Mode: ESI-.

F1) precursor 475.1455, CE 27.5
strong (>30%): 135.0452 [C8H7O2-] 475.1455 [precursor] 179.0349 [C9H7O4-] 161.0244 [C9H5O3-]
medium (5-30%): 133.0295 [C8H5O2-] 59.0138 [C2H3O2-] 89.0245 [C3H5O3-] 71.0138 [C3H3O2-] 134.0377
weak (<5%): 101.0244 [C4H5O3-]
The ion is C20H27O13-. Class: Fatty Acyls.

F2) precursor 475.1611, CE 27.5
strong (>30%): 475.1609 [precursor] 133.0659 [C9H9O-]
medium (5-30%): 179.0350 [C9H7O4-] 121.0296 [C7H5O2-] 107.0503 [C7H7O-] 93.0346 [C6H5O-] 151.0401 [C8H7O3-] 71.0138 [C3H3O2-] 91.0189 153.0558 [C8H9O3-]
weak (<5%): 85.0295 [C4H5O2-] 101.0243 [C4H5O3-] 119.0138 165.0192 [C8H5O4-] 341.0871 59.0139 113.0245 61.9883 73.0294
Best ion formula, uncertain: C24H27O10-.

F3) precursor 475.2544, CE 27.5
strong (>30%): 59.0138 [C2H3O2-]
medium (5-30%): 71.0138 [C3H3O2-] 161.0247 [C9H5O3-] 101.0245 [C4H5O3-] 415.2336 [C21H35O8- (loss of C2H4O2)] 161.0454 [C6H9O5-] 89.0245 [C3H5O3-] 475.2538 [precursor]
weak (<5%): 191.0567 [C7H11O6-] 135.0454 [C8H7O2-] 113.0246 [C5H5O3-] 265.0755 85.0294 [C4H5O2-] 281.1026 151.0038 345.1916 137.0245
The ion is C23H39O10-.

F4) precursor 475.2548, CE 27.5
strong (>30%): 59.0138 [C2H3O2-]
medium (5-30%): 281.1030 415.2336 [C21H35O8- (loss of C2H4O2)] 71.0138 [C3H3O2-] 161.0455 [C6H9O5-] 191.0563 [C7H11O6-]
weak (<5%): 101.0246 [C4H5O3-] 85.0294 [C4H5O2-] 345.1931 89.0243 113.0242
The ion is C23H39O10-.

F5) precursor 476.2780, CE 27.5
strong (>30%): 279.2327 [C18H31O2-]
medium (5-30%): 78.9590 [O3P-] 476.2780 [precursor] 280.2363
weak (<5%): 152.9958 [C3H6O5P-] 171.0063
lysophosphatidylethanolamine; LPE 18:2; C23H44NO7P; [M-H]-.

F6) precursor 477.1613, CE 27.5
strong (>30%): 477.1611 [precursor] 153.0558 [C8H9O3-] 72.9931 [C2HO3-]
medium (5-30%): 99.0088 [C4H3O3-] 209.0457 [C10H9O5-] 59.0138 [C2H3O2-] 101.0245 [C4H5O3-] 69.0346 [C4H5O-] 105.0346 [C7H5O-] 71.0138 [C3H3O2-] 151.0401 [C8H7O3-] 95.0503 [C6H7O-] 93.0346 [C6H5O-] 89.0245 [C3H5O3-] 445.1351 [C19H25O12- (loss of CH4O)] 117.0196 [C4H5O4-] 133.0296 [C8H5O2-] 165.0555 [C9H9O3-] 297.0981 [C14H17O7-] 227.0563 [C10H11O6-] 239.0927 [C12H15O5-]
weak (<5%): 127.0400 [C6H7O3-]
The ion is C20H29O13-.

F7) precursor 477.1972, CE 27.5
strong (>30%): 477.1971 [precursor] 59.0138 [C2H3O2-] 89.0245 [C3H5O3-] 71.0138 [C3H3O2-] 120.9966 101.0244 [C4H5O3-]
medium (5-30%): 165.0379 99.0088 [C4H3O3-] 113.0246 [C5H5O3-] 149.0455 [C5H9O5-] 73.0295 [C3H5O2-] 85.0295 [C4H5O2-] 345.1550 135.9989 119.0352 [C4H7O4-] 191.0564 [C7H11O6-] 183.1029 [C10H15O3-] 97.0295 [C5H5O2-] 161.0245 [C9H5O3-] 131.0350 [C5H7O4-] 315.1238 [C18H19O5-] 373.1130
Likely formula C21H34O12 ([M-H]-, ion C21H33O12-).

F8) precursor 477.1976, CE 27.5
strong (>30%): 477.1976 [precursor] 59.0138 [C2H3O2-] 89.0245 [C3H5O3-]
medium (5-30%): 71.0138 [C3H3O2-] 101.0244 [C4H5O3-] 99.0088 [C4H3O3-] 73.0294 [C3H5O2-] 85.0294 [C4H5O2-] 149.0457 [C5H9O5-] 113.0245 [C5H5O3-]
weak (<5%): 191.0553 131.0352 [C5H7O4-] 315.0722 [C13H15O9-] 161.0455 [C6H9O5-] 83.0138 [C4H3O2-] 161.0245 [C9H5O3-] 153.0191 [C7H5O4-] 125.0245 [C6H5O3-] 301.1671 [C15H25O6-] 152.0117 119.0351 [C4H7O4-] 97.0297 [C5H5O2-]
The ion is C21H33O12-.
